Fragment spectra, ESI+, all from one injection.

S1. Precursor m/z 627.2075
strong (>30%): 191.0702 [C11H11O3+] 181.0495 [C9H9O4+]
medium (5-30%): 151.0390 [C8H7O3+] 208.0730 [C11H12O4+•] 225.0758 [C11H13O5+] 131.0492 [C9H7O+] 163.0754 [C10H11O2+] 192.0737 226.0829 [C11H14O5+•] 165.0546 [C9H9O3+] 207.0648 [C11H11O4+] 193.0493 [C10H9O4+] 179.0339 [C9H7O4+] 177.0544 [C10H9O3+] 147.0440 [C9H7O2+] 153.0546 [C8H9O3+] 137.0597 [C8H9O2+] 180.0782
Interpretation: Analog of HDPP-syringaresinol (COc1cc(C(=O)C(CO)Oc2c(OC)cc(C3OCC4C(c5cc(OC)c(O)c(OC)c5)OCC34)cc2OC)cc(OC)c1O); mass difference -16.0313, -CH4. Formula C32H34O13, [M+H]+. The link is tentative. Eluted at 219 s.

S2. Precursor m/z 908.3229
strong (>30%): 177.0547 [C10H9O3+] 109.0286 [C6H5O2+]
medium (5-30%): 127.0392 [C6H7O3+] 169.0496 [C8H9O4+] 145.0304 345.0964 [C18H17O7+] 279.0862 [C14H15O6+] 178.0605 147.0458
weak (<5%): 303.0898
Interpretation: C42H54NO21+; most likely C42H50O21 as [M+NH4]+. No structure assigned. Class: Carboxylic acids and derivatives. Eluted at 251 s.

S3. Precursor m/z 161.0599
strong (>30%): 105.0699 [C8H9+ (C2O2 lost)] 133.0648 [C9H9O+ (CO lost)]
medium (5-30%): 115.0543 [C9H7+ (CH2O2 lost)] 161.0598 [precursor] 103.0543 [C8H7+ (C2H2O2 lost)] 106.0733 131.0491 [C9H7O+ (CH2O lost)] 134.0682 118.0413 79.0544 [C6H7+ (C4H2O2 lost)] 139.9821 143.0605
weak (<5%): 84.9598 116.9663
Interpretation: The ion is C10H9O2+. May be an in-source fragment. Eluted at 258 s.

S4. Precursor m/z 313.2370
strong (>30%): 295.2261 [C18H31O3+ (H2O lost)] 277.2158 [C18H29O2+ (2 H2O lost)]
medium (5-30%): 296.2295 151.1118 [C10H15O+] 278.2191 95.0855 [C7H11+] 81.0700 [C6H9+] 99.0804 [C6H11O+] 93.0699 [C7H9+] 109.1012 [C8H13+] 121.1012 [C9H13+] 279.2312 137.0961 [C9H13O+] 107.0855 [C8H11+]
weak (<5%): 133.1012 [C10H13+] 135.1168 [C10H15+] 221.1536 79.0544 [C6H7+]
Interpretation: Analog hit: FA 18:2;O | [M+H]+ | delta +15.9949 | +O. Likely C18H32O4, observed as [M+H]+. The link is tentative. Eluted at 288 s.

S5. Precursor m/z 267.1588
strong (>30%): 137.0597 [C8H9O2+] 267.1587 [precursor]
medium (5-30%): 249.1483 [C15H21O3+ (H2O lost)] 107.0855 [C8H11+] 111.0441 [C6H7O2+] 203.1430 [C14H19O+ (CH2O2 + H2O lost)] 138.0629 81.0700 [C6H9+] 185.1325 [C14H17+ (CH6O4 lost)] 213.1270 [C15H17O+ (3 H2O lost)] 221.1542 [C14H21O2+ (CH2O2 lost)] 250.1514 231.1381 [C15H19O2+ (2 H2O lost)] 95.0855 [C7H11+]
weak (<5%): 175.1482 [C13H19+ (C2H4O4 lost)] 119.0856 [C9H11+] 125.0597 [C7H9O2+] 79.0544 [C6H7+]
Interpretation: The ion is C15H23O4+. Eluted at 269 s.

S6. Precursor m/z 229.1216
strong (>30%): 135.0440 [C8H7O2+ (C7H10 lost)] 229.1224 [precursor] 149.0597 [C9H9O2+ (C6H8 lost)]
medium (5-30%): 143.0855 [C11H11+ (C4H6O2 lost)] 109.1012 [C8H13+] 95.0855 [C7H11+] 105.0699 [C8H9+] 91.0542 [C7H7+] 175.1507 187.0753 [C12H11O2+ (C3H6 lost)] 129.0701 [C10H9+] 81.0700 [C6H9+] 173.0599 [C11H9O2+ (C4H8 lost)] 107.0855 [C8H11+] 83.0856 [C6H11+] 107.0492 [C7H7O+] 93.0699 [C7H9+] 136.0474
Interpretation: The ion is C15H17O2+. Eluted at 244 s.

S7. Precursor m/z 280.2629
strong (>30%): 280.2630 [precursor]
medium (5-30%): 95.0855 [C7H11+] 81.0700 [C6H9+] 250.2525 [C17H32N+ (CH2O lost)] 262.2526 [C18H32N+ (H2O lost)] 79.0544 [C6H7+] 93.0699 [C7H9+] 83.0856 [C6H11+]
weak (<5%): 109.1012 [C8H13+] 82.0653 [C5H8N+] 107.0856 [C8H11+] 91.0543 [C7H7+] 121.1012 [C9H13+] 97.1013 [C7H13+] 86.0601 [C4H8NO+] 119.0856 [C9H11+] 133.1013 [C10H13+] 94.0661 [C6H8N+]
Interpretation: The ion is C18H34NO+. Eluted at 291 s.

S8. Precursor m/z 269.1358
strong (>30%): 269.1355 [precursor]
medium (5-30%): 209.1149 [C10H18NaO3+ (C2H4O2 lost)] 193.1232 [C12H17O2+ (H5NaO3 lost)] 253.1471 81.0708 [C6H9+] 95.0865 [C7H11+]
weak (<5%): 169.0876 228.2352 83.0862 [C6H11+] 147.0458 107.0864 [C8H11+] 109.1022 135.1178 [C10H15+] 149.1339 135.0822 210.1201 177.0570 133.1019 [C10H13+]
Interpretation: C12H22NaO5+; most likely C12H22O5 as [M+Na]+. No structure assigned. Eluted at 227 s.

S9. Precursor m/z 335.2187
strong (>30%): 335.2197 [precursor]
medium (5-30%): 81.0700 [C6H9+] 95.0855 [C7H11+] 109.1012 [C8H13+] 93.0699 [C7H9+]
weak (<5%): 107.0855 [C8H11+] 121.1011 [C9H13+] 79.0545 [C6H7+] 135.1171 [C10H15+] 261.2212 [C18H29O+ (H3NaO3 lost)] 119.0856 [C9H11+] 133.1012 [C10H13+] 149.1344 123.1170 [C9H15+] 318.2073 243.2145 195.1020 [C11H15O3+] 91.0544 [C7H7+]
Interpretation: C18H32NaO4+; most likely C18H32O4 as [M+Na]+. No structure assigned. Eluted at 286 s.

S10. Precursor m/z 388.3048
strong (>30%): 132.0655 [C5H10NO3+] 86.0601 [C4H8NO+] 388.3055 [precursor]
medium (5-30%): 324.2894 [C20H38NO2+ (CH2O2 + H2O lost)] 347.2192 130.0500 [C5H8NO3+] 282.2784 [C18H36NO+] 370.2945 [C21H40NO4+ (H2O lost)] 95.0855 [C7H11+] 342.3064 81.0700 [C6H9+] 265.2514 [C18H33O+] 352.2848 [C21H38NO3+ (2 H2O lost)] 88.0393 [C3H6NO2+] 133.0692 109.1013 [C8H13+] 300.2883 [C18H38NO2+ (C3H4O3 lost)] 306.2776 [C20H36NO+ (CH6O4 lost)]
Interpretation: C21H42NO5+; most likely C21H41NO5 as [M+H]+. No structure assigned. Eluted at 295 s.

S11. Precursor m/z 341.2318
strong (>30%): 293.2105 [C18H29O3+ (CH4O2 lost)] 323.2212 [C19H31O4+ (H2O lost)] 109.1012 [C8H13+] 181.1223 [C11H17O2+] 167.1066 [C10H15O2+] 95.0855 [C7H11+] 93.0700 [C7H9+] 151.1118 [C10H15O+] 139.1117 [C9H15O+] 99.0804 [C6H11O+] 137.0962 [C9H13O+] 325.2361 275.2000 [C18H27O2+ (CH6O3 lost)] 119.0855 [C9H11+] 81.0700 [C6H9+] 125.0961 [C8H13O+] 107.0855 [C8H11+] 121.1011 [C9H13+]
Interpretation: The ion is C19H33O5+. Eluted at 293 s.

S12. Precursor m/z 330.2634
strong (>30%): 189.1121 [C9H17O4+] 277.2157 [C18H29O2+ (2 H2O + NH3 lost)] 125.0961 [C8H13O+] 97.1012 [C7H13+]
medium (5-30%): 99.0804 [C6H11O+] 151.1118 [C10H15O+] 278.2189 171.1016 [C9H15O3+] 107.0855 [C8H11+] 295.2260 [C18H31O3+ (H2O + NH3 lost)] 179.1430 [C12H19O+] 83.0857 [C6H11+] 81.0700 [C6H9+] 161.1325 [C12H17+] 190.1152 98.9842 93.0700 [C7H9+] 95.0856 [C7H11+]
Interpretation: C18H36NO4+; most likely C18H32O4 as [M+NH4]+. No structure assigned. Class: Fatty Acyls. Eluted at 281 s.

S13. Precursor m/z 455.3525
strong (>30%): 143.1068 [C8H15O2+] 185.1325 [C14H17+] 437.3413 [C30H45O2+ (H2O lost)] 455.3516 [precursor] 97.1012 [C7H13+] 125.0961 [C8H13O+] 191.1430 [C13H19O+] 187.1482 [C14H19+] 173.1327 [C13H17+] 109.1012 [C8H13+] 107.0855 [C8H11+] 135.1169 [C10H15+] 159.1169 [C12H15+] 438.3447 201.1637 [C15H21+] 161.1325 [C12H17+] 119.0856 [C9H11+] 147.1168 [C11H15+]
Interpretation: The ion is C30H47O3+. Eluted at 229 s.

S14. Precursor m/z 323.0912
strong (>30%): 323.0911 [precursor] 277.0857 [C18H13O3+ (CH2O2 lost)] 247.0753 [C17H11O2+ (C2H4O3 lost)] 264.0775 [C17H12O3+•]
medium (5-30%): 235.0756 [C16H11O2+ (C3H4O3 lost)] 263.0694 [C17H11O3+ (C2H4O2 lost)] 265.0844 [C17H13O3+ (C2H2O2 lost)] 219.0806 [C16H11O+] 279.1010 [C18H15O3+ (CO2 lost)] 278.0947 [C18H14O3+•] 291.0658 [C18H11O4+ (CH4O lost)] 236.0820 [C16H12O2+•] 295.0953 [C18H15O4+ (CO lost)] 248.0802 262.0632 [C17H10O3+•] 208.0882 [C15H12O+•] 109.1024 81.0700
Interpretation: C19H15O5+; most likely C19H14O5 as [M+H]+. No structure assigned. Eluted at 286 s.

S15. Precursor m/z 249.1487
strong (>30%): 137.0598 [C8H9O2+]
medium (5-30%): 107.0855 [C8H11+] 81.0701 [C6H9+] 111.0441 [C6H7O2+] 138.0632 109.0648 [C7H9O+] 79.0545 [C6H7+] 185.1326 [C14H17+ (CH2O2 + H2O lost)] 249.1485 [precursor] 203.1463
weak (<5%): 119.0856 [C9H11+] 213.1271 [C15H17O+ (2 H2O lost)] 95.0856 [C7H11+] 125.0598 [C7H9O2+] 231.1383 175.1506 109.1024 161.0985
Interpretation: The ion is C15H21O3+. Eluted at 268 s.

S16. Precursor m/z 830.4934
strong (>30%): 421.3460 [C30H45O+] 439.3569 [C30H47O2+] 205.0470 85.0285 [C4H5O2+] 185.1324 [C14H17+] 127.1116 [C8H15O+] 141.0201 145.0496 [C6H9O4+] 457.3667 [C30H49O3+] 440.3590 422.3498 109.1014 [C8H13+]
medium (5-30%): 127.0390 [C6H7O3+] 191.1459 187.1486 [C14H19+] 201.1668 206.0502 458.3716
Interpretation: The ion is C42H72NO15+. Class: Steroids and steroid derivatives. Eluted at 237 s.

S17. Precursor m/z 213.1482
strong (>30%): 81.0700 [C6H9+] 93.0699 [C7H9+] 149.1325 [C11H17+ (CH2O2 + H2O lost)] 107.0855 [C8H11+] 95.0855 [C7H11+] 79.0544 [C6H7+] 135.1167 [C10H15+ (C2H6O3 lost)]
medium (5-30%): 83.0857 [C6H11+] 159.1169 [C12H15+ (3 H2O lost)] 133.1010 [C10H13+ (C2H8O3 lost)] 121.1026 91.0542 [C7H7+] 117.0712 97.0648 [C6H9O+] 131.0857 [C10H11+ (C2H10O3 lost)] 88.0757 195.1378 [C12H19O2+ (H2O lost)] 177.1274 [C12H17O+ (2 H2O lost)]
Interpretation: The ion is C12H21O3+. Eluted at 226 s.

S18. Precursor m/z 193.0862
strong (>30%): 161.0598 [C10H9O2+ (CH4O lost)] 133.0648 [C9H9O+ (C2H4O2 lost)] 105.0699 [C8H9+ (C3H4O3 lost)]
medium (5-30%): 162.0631 193.0859 [precursor] 134.0681 115.0542 [C9H7+ (C2H6O3 lost)] 135.0440 [C8H7O2+ (C3H6O lost)]
weak (<5%): 106.0732 143.0604
Interpretation: Putatively Sinapyl alcohol (C11H14O4, [M+H-H2O]+): COc1cc(C=CCO)cc(OC)c1O Regioisomers cannot be ruled out by MS2. (Benzenoids / Phenols). Eluted at 256 s.

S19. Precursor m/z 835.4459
strong (>30%): 659.4126 [C36H60NaO9+] 575.5020 177.0552 [C10H9O3+] 660.4131 181.0500 [C9H9O4+] 576.5076
medium (5-30%): 81.0700 [C6H9+] 95.0864 [C7H11+] 147.0460 203.0556 [C8H11O6+] 109.1017 [C8H13+] 167.0721 661.4341 379.0854 191.0720 162.0570 463.1927 [C22H32NaO9+] 120.0455
Interpretation: C42H68NaO15+; most likely C42H68O15 as [M+Na]+. No structure assigned. Eluted at 236 s.

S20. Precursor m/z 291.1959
strong (>30%): 149.0962 [C10H13O+] 151.1118 [C10H15O+] 107.0492 [C7H7O+] 291.1949 [precursor] 81.0337 [C5H5O+]
medium (5-30%): 95.0855 [C7H11+] 93.0699 [C7H9+] 81.0700 [C6H9+] 135.0804 [C9H11O+] 107.0855 [C8H11+] 275.1992 95.0492 [C6H7O+] 79.0544 [C6H7+] 273.1846 [C18H25O2+ (H2O lost)] 131.0856 [C10H11+] 91.0542 [C7H7+] 119.0855 [C9H11+] 121.1014 [C9H13+]
Interpretation: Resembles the [M+H]+ spectrum of FA 18:4 (m/z 277.2162); the precursor differs by +O -H2. Likely C18H26O3, observed as [M+H]+. The link is tentative. Eluted at 265 s.

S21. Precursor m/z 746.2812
strong (>30%): 147.0441 [C9H7O2+] 383.1491 [C22H23O6+]
medium (5-30%): 384.1523 148.0474 351.1226 [C21H19O5+] 167.0703 [C9H11O3+] 119.0491 [C8H7O+] 368.1256 231.1015 [C14H15O3+] 291.1006 [C19H15O3+]
weak (<5%): 229.0862 [C14H13O3+] 323.1273 [C20H19O4+] 107.0492 [C7H7O+] 319.0962 352.1280 337.1060 336.0989 308.1031
Interpretation: C40H44NO13+; most likely C40H40O13 as [M+NH4]+. No structure assigned. Eluted at 264 s.
Ranked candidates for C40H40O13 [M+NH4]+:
- COc1cc(C2OC(c3cc(OC)c(O)c(OC)c3)C(COC(=O)C=Cc3ccc(O)cc3)C2COC(=O)C=Cc2ccc(O)cc2)cc(OC)c1O (30%)
- COc1cc(C2OC(c3cc(OC)c(O)c(OC)c3)C(COC(=O)C=Cc3ccc(O)cc3)C2COC(=O)C=Cc2ccc(O)cc2)cc(CO)c1O (7%)
- none of these (63%)

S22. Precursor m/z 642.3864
strong (>30%): 283.2414 [C21H31+] 127.0389 [C6H7O3+]
medium (5-30%): 284.2447 103.0390 [C4H7O3+] 145.0495 [C6H9O4+] 163.0602 [C6H11O5+] 85.0285 [C4H5O2+] 181.0496 [C9H9O4+] 187.1483 [C14H19+] 301.2514 [C21H33O+] 191.0704 [C11H11O3+] 161.1326 [C12H17+] 257.2260 [C19H29+] 159.1169 [C12H15+] 147.1168 [C11H15+] 167.0703 [C9H11O3+] 173.1328 [C13H17+] 175.1484 [C13H19+]
Interpretation: C33H56NO11+; most likely C33H52O11 as [M+NH4]+. No structure assigned. Class: Steroids and steroid derivatives. Eluted at 230 s.

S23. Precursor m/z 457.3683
strong (>30%): 185.1324 [C14H17+] 127.1118 [C8H15O+] 421.3464 [C30H45O+ (2 H2O lost)] 109.1012 [C8H13+] 439.3568 [C30H47O2+ (H2O lost)] 191.1429 [C13H19O+] 161.1326 [C12H17+] 201.1669 173.1324 [C13H17+] 187.1485 [C14H19+] 107.0855 [C8H11+] 95.0855 [C7H11+] 121.1027 175.1482 [C13H19+] 135.1172 [C10H15+] 179.1433 [C12H19O+] 119.0859 [C9H11+] 147.1170 [C11H15+]
Interpretation: The ion is C30H49O3+. Eluted at 235 s.

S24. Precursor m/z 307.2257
strong (>30%): 151.1118 [C10H15O+]
medium (5-30%): 127.0389 [C6H7O3+] 177.1277 [C12H17O+] 291.1964 [C18H27O3+ (CH4 lost)] 275.1995 [C18H27O2+ (CH4O lost)] 103.0400 95.0864 [C7H11+] 99.0815 95.0500 [C6H7O+] 162.0242 93.0707 [C7H9+] 137.0979 152.1174 85.0293 [C4H5O2+] 81.0344 [C5H5O+] 121.1024 99.0449 [C5H7O2+] 119.0867
Interpretation: The ion is C19H31O3+. Eluted at 246 s.
Ranked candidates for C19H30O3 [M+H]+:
- Oxandrolone, CC12COC(=O)CC1CCC1C2CCC2(C)C1CCC2(C)O (26%)
- CCC=CCC1C(=O)C=CC1CCCCCCCC(=O)OC (4%)
- none of these (70%)

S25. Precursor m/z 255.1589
strong (>30%): 195.1380 [C12H19O2+ (C2H4O2 lost)]
medium (5-30%): 109.1012 [C8H13+] 196.1414 139.0754 [C8H11O2+] 149.1326 [C11H17+] 151.1482 [C11H19+] 255.1589 [precursor] 167.1431 [C11H19O+ (C3H4O3 lost)] 137.0962 [C9H13O+] 95.0856 [C7H11+]
weak (<5%): 125.0961 [C8H13O+] 191.1432 193.1588 135.0804 111.0805
Interpretation: C14H23O4+; most likely C14H22O4 as [M+H]+. No structure assigned. Eluted at 250 s.

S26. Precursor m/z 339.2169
strong (>30%): 321.2056 [C19H29O4+ (H2O lost)] 95.0855 [C7H11+] 109.1013 [C8H13+]
medium (5-30%): 119.0858 [C9H11+] 137.0961 [C9H13O+] 225.1155 322.2129 [C19H30O4+•] 137.0612 123.0818 147.0456 322.2423 339.2218 289.1839 93.0704 [C7H9+] 121.1021 [C9H13+] 290.2132 165.0924 271.1735
Interpretation: The ion is C19H31O5+. Eluted at 272 s.

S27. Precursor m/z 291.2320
strong (>30%): 151.1118 [C10H15O+] 93.0699 [C7H9+] 95.0856 [C7H11+] 81.0700 [C6H9+] 107.0854 [C8H11+] 149.1327 [C11H17+] 135.1169 [C10H15+]
medium (5-30%): 121.1011 [C9H13+] 79.0545 [C6H7+] 133.1011 [C10H13+] 105.0709 177.0571 123.1181 109.1023 91.0550 [C7H7+] 177.1301 119.0872 149.0980
Interpretation: The ion is C19H31O2+. Eluted at 236 s.

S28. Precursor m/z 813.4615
strong (>30%): 177.0547 [C10H9O3+] 421.3466 [C30H45O+] 439.3571 [C30H47O2+] 85.0285 [C4H5O2+] 185.1326 [C14H17+] 127.1118 [C8H15O+] 141.0182 [C6H5O4+] 147.0441 [C9H7O2+] 145.0497 [C6H9O4+] 127.0389 [C6H7O3+] 109.1012 [C8H13+] 145.0286 [C9H5O2+] 457.3674 [C30H49O3+] 440.3607 422.3493
medium (5-30%): 187.1479 [C14H19+] 161.1326 [C12H17+] 191.1431 [C13H19O+]
Interpretation: C42H69O15+; most likely C42H68O15 as [M+H]+. No structure assigned. Class: Steroids and steroid derivatives. Eluted at 235 s.

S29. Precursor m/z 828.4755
strong (>30%): 455.3524 [C30H47O3+] 437.3418 [C30H45O2+] 185.1326 [C14H17+] 456.3561
medium (5-30%): 141.0181 [C6H5O4+] 145.0498 [C6H9O4+] 85.0285 [C4H5O2+] 143.1084 438.3466 177.0552 [C10H9O3+] 127.0405 191.1459 161.1345 205.0503 [C11H9O4+] 109.1022 [C8H13+] 183.1194 147.0460 97.0293 [C5H5O2+]
Interpretation: C42H70NO15+; most likely C42H66O15 as [M+NH4]+. No structure assigned. Eluted at 231 s.

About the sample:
Sample origin: Zea mays
Instrument: Q-Exactive
Study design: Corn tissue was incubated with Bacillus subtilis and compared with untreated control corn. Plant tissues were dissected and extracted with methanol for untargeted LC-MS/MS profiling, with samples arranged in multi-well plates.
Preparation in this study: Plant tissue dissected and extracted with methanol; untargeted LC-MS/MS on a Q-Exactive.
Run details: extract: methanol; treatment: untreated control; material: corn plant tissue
Data set: Corn-Bacillus Interaction V
Keywords: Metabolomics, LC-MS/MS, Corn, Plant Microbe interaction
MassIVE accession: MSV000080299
